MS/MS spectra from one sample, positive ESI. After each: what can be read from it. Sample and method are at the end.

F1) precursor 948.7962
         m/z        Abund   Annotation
     313.252            2   C22H33O+
     337.276            1  C21H37O3+
     339.288            1  C21H39O3+
     575.501            2
     599.505            2  C39H67O4+
     601.517           18  C39H69O4+
     603.529            1
     623.502            1  C41H67O4+
     625.518            2  C41H69O4+
     627.533            4  C41H71O4+
     629.552            1  C41H73O4+
     649.516           15
     651.533           14  C43H71O4+
     653.547            1
     675.534            2  C45H71O4+
     931.767           16
     945.786            1
     948.800          100  precursor
Call: The ion is C61H106NO6+. Class: Glycerolipids. Retention time: 613 s.

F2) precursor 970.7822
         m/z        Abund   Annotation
     313.272            1
     623.501           12  C41H67O4+
     625.516           19
     649.519            3  C43H69O4+
     651.534            3  C43H71O4+
     669.487            1  C45H65O4+
     671.502            1  C45H67O4+
     697.519            3  C47H69O4+
     845.537            1
     951.736            4
     953.755            3
     970.783          100  precursor
Call: triacylglycerol; TG 60:11; C63H100O6; [M+NH4]+. Retention time: 608 s.

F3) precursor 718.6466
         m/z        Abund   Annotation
     161.133            5    C12H17+
     369.352          100    C27H45+
     397.384           11    C29H49+
     701.634            4
     718.652           44  precursor
Call: Level 3: CE 22:4 | C49H80O2 | [M+NH4]+. Retention time: 650 s.

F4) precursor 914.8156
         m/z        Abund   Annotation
     247.242            4    C18H31+
     265.253            7   C18H33O+
     339.286            5
     577.513            4
     591.532            4
     601.515           26
     603.531           63
     605.547           10
     614.622            4  C42H80NO+
     615.531           22
     617.547           19
     627.532            5
     629.543            5
     632.631            6
     634.650            6 C42H84NO2+
     896.877           17
     897.795            7 C58H105O6+
     914.813          100  precursor
Call: Lipid: TG 55:4 (C58H104O6, [M+NH4]+). Retention time: 635 s.

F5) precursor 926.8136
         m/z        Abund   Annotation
     289.253            2   C20H33O+
     297.258            2    C22H33+
     313.274            2  C19H37O3+
     315.268            5   C22H35O+
     339.290            3  C21H39O3+
     577.519           35  C37H69O4+
     599.504            3  C39H67O4+
     601.517            5  C39H69O4+
     603.534           23  C39H71O4+
     625.517            9  C41H69O4+
     627.534           40  C41H71O4+
     629.548           13
     631.565            2  C41H75O4+
     653.549           31  C43H73O4+
     891.782            4 C59H103O5+
     909.790           32 C59H105O6+
     923.884            2
     926.816          100  precursor
Call: Level 3: TG 56:5 | C59H104O6 | [M+NH4]+. Sum composition; the individual chains are not resolved. Retention time: 631 s.

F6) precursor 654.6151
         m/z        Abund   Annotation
     135.119           11
     369.351          100    C27H45+
     654.614           23  precursor
Call: Fragments are those of a cholesteryl ester. Mass fits CE 17:1, C44H76O2, as [M+NH4]+. Double-bond position and branching are not determined. Retention time: 650 s.

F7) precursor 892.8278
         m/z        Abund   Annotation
     551.503            5  C35H67O4+
     563.502            1  C36H67O4+
     575.376            2
     577.517            6  C37H69O4+
     579.534            5  C37H71O4+
     591.534           19  C38H71O4+
     593.550           22  C38H73O4+
     605.546           17
     605.581            3
     607.565            2  C39H75O4+
     619.562           15
     827.663            3
     845.670            1
     857.688            1
     857.718            2
     871.766            6
     875.793            2
     892.828          100  precursor
Call: [M+NH4]+ of TG 53:1, C56H106O6 (rule-based lipid annotation). Retention time: 656 s.

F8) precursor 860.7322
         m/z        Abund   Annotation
     549.486           70  C35H65O4+
     551.502           30  C35H67O4+
     577.518           11  C37H69O4+
     587.469            5  C37H63O5+
     843.707           17  C53H95O7+
     860.731          100  precursor
Call: Ion C53H98NO7+, likely [M+NH4]+ of C53H94O7; structure open. Retention time: 582 s.

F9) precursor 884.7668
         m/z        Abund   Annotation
     263.238            2   C18H31O+
     563.500            3
     573.486           14  C37H65O4+
     575.501           25
     585.486            5
     587.500           17
     589.521           13  C38H69O4+
     597.485            6
     599.502           33  C39H67O4+
     601.516           21
     603.533            4  C39H71O4+
     610.589            2
     611.500            2
     625.521            2  C41H69O4+
     855.741            4  C55H99O6+
     866.829            9
     867.744           11  C56H99O6+
     884.768          100  precursor
Call: [M+NH4]+ of TG 53:5, C56H98O6 (rule-based lipid annotation). Retention time: 610 s.

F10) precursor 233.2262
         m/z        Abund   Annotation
      55.060           10
      93.068           20
      95.086            8     C7H11+
     107.086           26     C8H11+
     121.105            6
     135.121            3
     149.133           22    C11H17+
     172.986           14
     233.227          100  precursor
Call: The ion is C17H29+. Retention time: 642 s.

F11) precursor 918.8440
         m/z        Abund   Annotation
     577.518           23  C37H69O4+
     578.518            2 C36H68NO4+
     591.533            1  C38H71O4+
     605.544            6
     617.547            5
     618.554            2
     619.564           28
     621.581            2  C40H77O4+
     631.567            1  C41H75O4+
     644.582            1 C38H78NO6+
     645.579           19
     918.842          100  precursor
Call: Level 3: TG 55:2 | C58H108O6 | [M+NH4]+. Retention time: 659 s.

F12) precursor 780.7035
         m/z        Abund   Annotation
     184.076            9  C12H10NO+
     371.211            3
     481.424           14  C30H57O4+
     493.421            6
     495.435            5
     507.443           16  C32H59O4+
     509.455           17  C32H61O4+
     521.454            8
     523.464            7
     523.491            6
     535.471           18  C34H63O4+
     537.484            8
     563.503           10  C36H67O4+
     597.483           10
     721.470            8
     744.461            3
     745.627           16
     780.705          100  precursor
Call: Formula only (level 4): ion C48H94NO6+; adduct uncertain. Retention time: 597 s.

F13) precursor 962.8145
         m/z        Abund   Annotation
     577.503            3
     603.535           22  C39H71O4+
     617.551           19  C40H73O4+
     634.651           27 C42H84NO2+
     641.556            3
     643.562            5
     649.522           10  C43H69O4+
     651.533            8  C43H71O4+
     653.549            4  C43H73O4+
     663.546            7 C40H73NO6+•
     665.551            3  C44H73O4+
     879.744            4  C57H99O6+
     880.743           29 C56H98NO6+
     927.791            6
     944.882           16
     945.802            8
     959.832            3
     962.818          100  precursor
Call: The ion is C62H108NO6+. Class: Glycerolipids. Retention time: 626 s.

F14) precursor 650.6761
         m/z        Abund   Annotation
     264.266            2
     268.298            2
     282.317           15   C19H40N+
     296.333            5   C20H42N+
     300.325            2
     354.374            3  C23H48NO+
     368.389            7  C24H50NO+
     382.410            2
     632.673           26  C43H86NO+
     650.681          100  precursor
Call: Ion C43H88NO2+, likely [M+H]+ of C43H87NO2; structure open. Class: Sphingolipids. Retention time: 566 s.
Chance of each structure for C43H87NO2 [M+H]+: 0.08 CCCCCCCCCCCCCCCCCCCCCCCC(=O)NC(CC)C(O)CCCCCCCCCCCCCCC (in silico); 0.07 CCCCCCCCCCCCCCCCCCCCCCCC(=O)NC(C)C(O)CCCCCCCCCCCCCCCC (in silico); 0.85 something else

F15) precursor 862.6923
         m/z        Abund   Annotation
     517.419            6
     541.423            5
     543.439           11
     563.471            5
     563.519            2   C40H67O+
     565.404            2
     565.476            6
     575.496            6
     589.474           10
     591.487            2 C36H65NO5+•
     597.540            2    C44H69+
     603.567            2
     647.502            4  C43H67O4+
     780.557            3
     802.512            2
     845.660            3
     845.742            3
     862.688          100  precursor
Call: The ion is best explained as C55H92NO6+. Retention time: 560 s.

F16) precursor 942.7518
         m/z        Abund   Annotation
     201.164            1    C15H21+
     203.180            1    C15H23+
     267.211            1    C20H27+
     269.226            1    C20H29+
     285.221            1   C20H29O+
     287.238            1   C20H31O+
     337.275            3  C21H37O3+
     597.488            8  C39H65O4+
     621.488           11  C41H65O4+
     623.503           13  C41H67O4+
     645.487            4  C43H65O4+
     647.500            4
     907.718            1  C61H95O5+
     925.729            6  C61H97O6+
     939.760            1
     942.753          100  precursor
Call: Level 3: TG 58:11 | C61H96O6 | [M+NH4]+. Retention time: 585 s.

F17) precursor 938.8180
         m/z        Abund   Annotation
     577.516           10
     591.536           19  C38H71O4+
     615.534            2  C40H71O4+
     617.554            6
     619.568            3  C40H75O4+
     623.505            2  C41H67O4+
     625.525            4
     634.650            9 C42H84NO2+
     639.532           12
     641.537            4 C41H71NO4+•
     641.562            5
     651.524            5 C42H69NO4+•
     856.753            4
     920.937            3
     921.784            4
     921.828            2
     931.772           18
     938.812          100  precursor
Call: Precursor ion composition C60H108NO6+; no structure assigned. Retention time: 633 s.

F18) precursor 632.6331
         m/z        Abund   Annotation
     252.268            5   C17H34N+
     264.267           34
     282.280            8  C18H36NO+
     614.625           10  C42H80NO+
     632.633          100  precursor
Call: Cer 18:1;O2/24:0, C42H83NO3, [M+H-H2O]+; ceramide by its class-specific fragments. Double-bond positions are not determined. Retention time: 635 s.

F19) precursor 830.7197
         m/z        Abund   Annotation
     531.440            5  C34H59O4+
     533.456           13  C34H61O4+
     535.470            9
     545.452            3
     547.471            3  C35H63O4+
     548.539           11 C36H70NO2+
     550.550            8   C40H70+•
     559.468            7
     566.551            4 C36H72NO3+
     571.469            8
     573.486            8  C37H65O4+
     575.500            3
     585.491            3  C38H65O4+
     599.504            5  C39H67O4+
     601.513            4
     812.777            9
     813.695            8  C52H93O6+
     830.720          100  precursor
Call: The ion is C52H96NO6+. Class: Glycerolipids. Retention time: 589 s.

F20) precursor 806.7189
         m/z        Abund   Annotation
     184.073           14  C9H12O4+•
     507.439            8
     509.456           27  C32H61O4+
     521.453            4
     522.523            8 C34H68NO2+
     533.455           11  C34H61O4+
     535.470           11
     540.537            4 C34H70NO3+
     547.471           21  C35H63O4+
     549.485            4
     550.553           10
     561.485           17
     563.500            4
     568.569            3 C36H74NO3+
     575.502            9  C37H67O4+
     577.515            2
     788.789            6
     806.722          100  precursor
Call: The ion is best explained as C50H96NO6+. Retention time: 599 s.

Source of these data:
Species: Homo sapiens
Run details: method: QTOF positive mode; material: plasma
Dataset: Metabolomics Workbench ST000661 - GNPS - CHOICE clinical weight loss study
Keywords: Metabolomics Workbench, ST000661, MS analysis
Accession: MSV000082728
